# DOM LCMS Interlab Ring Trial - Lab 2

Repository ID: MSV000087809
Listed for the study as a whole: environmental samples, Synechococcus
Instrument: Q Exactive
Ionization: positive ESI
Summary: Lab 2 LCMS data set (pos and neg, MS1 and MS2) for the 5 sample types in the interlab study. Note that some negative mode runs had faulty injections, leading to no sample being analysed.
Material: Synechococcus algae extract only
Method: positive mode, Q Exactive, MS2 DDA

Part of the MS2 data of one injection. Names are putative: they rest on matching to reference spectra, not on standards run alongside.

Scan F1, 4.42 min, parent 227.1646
209.1534 47 C13H21O2+ (loss of H2O)
191.1428 20 C13H19O+ (loss of 2 H2O)
173.1325 12 C13H17+ (loss of 3 H2O)
167.1430 10 C11H19O+ (loss of C2H4O2)
151.1117 38 C10H15O+ (loss of C3H8O2)
149.1324 15 C11H17+ (loss of C2H6O3)
133.1011 15 C10H13+ (loss of C3H10O3)
127.1117 53 C8H15O+
125.0961 67
123.0805 42
121.1013 14
109.1014 100 C8H13+
107.0858 12 C8H11+
99.0807 13 C6H11O+
99.0443 19 C5H7O2+
93.0701 12 C7H9+
71.0492 24 C4H7O+
69.0335 12 C4H5O+
Assignment: C13H23O3+; most likely C13H22O3 as [M+H]+. No structure assigned. Confidence 0.89.
Chance of each structure for C13H22O3 [M+H]+: 6,6-dimethyl-2,5,10-undecanetrione, CC(=O)CCCC(C)(C)C(=O)CCC(C)=O: 0.19; something else: 0.81

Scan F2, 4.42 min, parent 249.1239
249.1237 18 C13H17N2O3+ precursor
232.0969 23 C13H14NO3+ (loss of NH3)
204.1019 100 C12H14NO2+ (loss of CH3NO)
190.0860 76 C11H12NO2+ (loss of C2H5NO)
Assignment: C13H17N2O3+; most likely C13H16N2O3 as [M+H]+. No structure assigned. Confidence 0.93.
Chance of each structure for C13H16N2O3 [M+H]+: 2-(5-methoxy-1,3-dimethyl-2-oxoindol-3-yl)acetamide, COc1ccc2c(c1)C(C)(CC(N)=O)C(=O)N2C: 0.30; something else: 0.70

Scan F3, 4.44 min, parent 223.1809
223.1806 100 C13H23N2O+ precursor
206.1539 39 C13H20NO+ (loss of NH3)
205.1696 4 C13H21N2+ (loss of H2O)
205.1210 2
192.1386 3 C12H18NO+ (loss of CH5N)
188.1431 1
165.0907 2
164.1069 11 C10H14NO+ (loss of C3H9N)
163.1116 2 C11H15O+ (loss of C2H8N2)
158.9726 1
154.1227 5 C9H16NO+ (loss of C4H7N)
152.1073 2 C9H14NO+ (loss of C4H9N)
123.0805 2
122.0601 3 C7H8NO+
121.1017 1
107.0856 1
72.0808 15 C4H10N+
70.0652 12 C4H8N+
Assignment: C13H23N2O+; most likely C13H22N2O as [M+H]+. No structure assigned. Confidence 0.98.

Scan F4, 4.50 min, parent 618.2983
277.1646 12 C13H25O6+
259.1540 100 C13H23O5+
245.1387 8 C12H21O5+
227.1281 14 C12H19O4+
203.1274 33 C10H19O4+
189.1118 13 C9H17O4+
163.0600 4
153.0916 6 C9H13O2+
135.0807 3
127.0391 3
125.0961 16
97.1019 6 C7H13+
97.0289 2
91.0395 7 C3H7O3+
85.0287 4 C4H5O2+
61.0287 2
Assignment: C25H48NO16+; most likely C25H44O16 as [M+NH4]+. No structure assigned. Confidence 1.00.

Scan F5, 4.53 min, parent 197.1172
197.1169 100 C11H17O3+ precursor
179.1065 79 C11H15O2+ (loss of H2O)
161.0961 19 C11H13O+ (loss of 2 H2O)
151.1115 5 C10H15O+ (loss of CH2O2)
139.0748 3
137.0959 8
135.1167 41 C10H15+ (loss of CH2O3)
133.1011 20 C10H13+ (loss of CH2O2 + H2O)
123.0805 6
121.0648 5 C8H9O+ (loss of C3H8O2)
119.0856 4 C9H11+ (loss of C2H6O3)
109.1014 4 C8H13+ (loss of C3H4O3)
107.0858 23 C8H11+ (loss of C3H6O3)
105.0701 3 C8H9+ (loss of C3H8O3)
95.0856 3 C7H11+
95.0494 3 C6H7O+
93.0701 6 C7H9+
91.0543 3 C7H7+
Assignment: [M+H]+, C11H16O3, CC1(C)CC(O)CC2(C)OC(=O)C=C12, Loliolide [level 2]. Belongs to Organoheterocyclic compounds > Benzofurans.

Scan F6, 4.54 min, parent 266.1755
266.1749 100 C15H24NO3+ precursor
249.1957 1
249.1480 3 C15H21O3+ (loss of NH3)
248.1646 18 C15H22NO2+ (loss of H2O)
234.1489 28 C14H20NO2+ (loss of CH4O)
216.1383 3 C14H18NO+ (loss of CH6O2)
210.1119 2 C11H16NO3+ (loss of C4H8)
207.1378 2 C13H19O2+ (loss of C2H5NO)
206.1535 2 C13H20NO+ (loss of C2H4O2)
193.0852 1 C11H13O3+ (loss of C4H11N)
168.1024 1
166.1226 1
165.1275 1 C11H17O+
150.0916 3 C9H12NO+
136.0758 1
123.0677 2
120.0809 3 C8H10N+
102.0553 5 C4H8NO2+
Assignment: Ion formula C15H24NO3+; adduct and structure open. Confidence 1.00.

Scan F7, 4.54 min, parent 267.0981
267.0968 9 C12H15N2O5+ precursor
235.1523 4
165.0658 100 C8H9N2O2+
124.0394 4
123.0554 4
Assignment: Tentative composition C12H15N2O5+. Confidence 0.51.

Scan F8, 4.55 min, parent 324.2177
324.2181 100 C18H30NO4+ precursor
307.2022 2
306.2064 80 C18H28NO3+ (loss of H2O)
306.1684 3
306.1327 3
288.2272 2
288.1959 17 C18H26NO2+ (loss of 2 H2O)
283.1154 3
270.2213 2
212.1176 8
179.1298 3
131.0701 2
113.0602 3
101.0604 3
100.0758 9 C5H10NO+
99.0443 2
97.0648 5 C6H9O+
95.0857 3
Assignment: C18H30NO4+; most likely C18H29NO4 as [M+H]+. No structure assigned. Confidence 0.90.
Chance of each structure for C18H29NO4 [M+H]+: CCCCCC(O)C=CCN(C)CC(O)c1ccc(O)c(O)c1: 0.12; something else: 0.88

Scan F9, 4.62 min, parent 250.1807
250.1802 100 C15H24NO2+ precursor
232.2070 1
232.1698 14 C15H22NO+ (loss of H2O)
232.1346 2
232.0756 1
218.1541 13 C14H20NO+ (loss of CH4O)
209.0786 1
208.1331 1 C12H18NO2+ (loss of C3H6)
204.1748 5 C14H22N+ (loss of CH2O2)
204.1388 1 C13H18NO+ (loss of C2H6O)
190.1585 2 C13H20N+ (loss of C2H4O2)
166.0865 1 C9H12NO2+ (loss of C6H12)
150.0912 2 C9H12NO+
134.0962 1 C9H12N+
121.0888 1
120.0810 1 C8H10N+
101.0599 2 C5H9O2+
59.0493 1 C3H7O+
Assignment: C15H24NO2+; most likely C15H23NO2 as [M+H]+. No structure assigned. Confidence 0.90.
Chance of each structure for C15H23NO2 [M+H]+: 10-pyridin-3-yldecanoic acid, O=C(O)CCCCCCCCCc1cccnc1: 0.07; 10-pyridin-2-yldecanoic acid, O=C(O)CCCCCCCCCc1ccccn1: 0.04; something else: 0.89

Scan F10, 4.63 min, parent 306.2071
306.2062 100 C18H28NO3+ precursor
289.1278 1
288.1959 39 C18H26NO2+ (loss of H2O)
274.1428 1
265.1409 7
265.1080 3
229.1069 2
183.1013 2 C10H15O3+
179.0704 1
169.0857 3 C9H13O3+
134.0963 4 C9H12N+
127.0751 1
123.0803 2
113.0598 1
109.0649 2 C7H9O+
101.0597 2 C5H9O2+
99.0442 1
97.0651 3 C6H9O+
Assignment: C18H28NO3+; most likely C18H27NO3 as [M+H]+. No structure assigned. Confidence 0.83.

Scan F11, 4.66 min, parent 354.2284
354.2287 100 C19H32NO5+ precursor
336.2173 42 C19H30NO4+ (loss of H2O)
318.2067 10 C19H28NO3+ (loss of 2 H2O)
304.1909 34 C18H26NO3+ (loss of CH6O2)
294.1714 2 C16H24NO4+ (loss of C3H8O)
286.1801 4 C18H24NO2+ (loss of CH8O3)
278.1752 7 C16H24NO3+ (loss of C3H8O2)
276.1958 3 C17H26NO2+ (loss of C2H6O3)
262.1446 2
258.1855 1
246.1495 2
234.1499 1
197.1289 1
136.0759 1
130.0862 12 C6H12NO2+
97.0652 1
70.0652 3 C4H8N+
59.0494 1
Assignment: C19H32NO5+; most likely C19H31NO5 as [M+H]+. No structure assigned. Confidence 0.96.

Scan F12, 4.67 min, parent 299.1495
299.1465 20 C15H23O6+ precursor
183.1015 86 C10H15O3+
165.0910 28 C10H13O2+
155.1068 10 C9H15O2+
147.0806 10 C10H11O+
141.0911 3
137.0961 6
127.0754 5 C7H11O2+
125.0598 8 C7H9O2+
123.0806 27
119.0857 20 C9H11+
109.1014 9 C8H13+
99.0444 100 C5H7O2+
97.0654 5 C6H9O+
95.0857 13 C7H11+
93.0699 4
81.0700 6 C6H9+
71.0492 10 C4H7O+
Assignment: C15H23O6+; most likely C15H22O6 as [M+H]+. No structure assigned. Confidence 0.92.
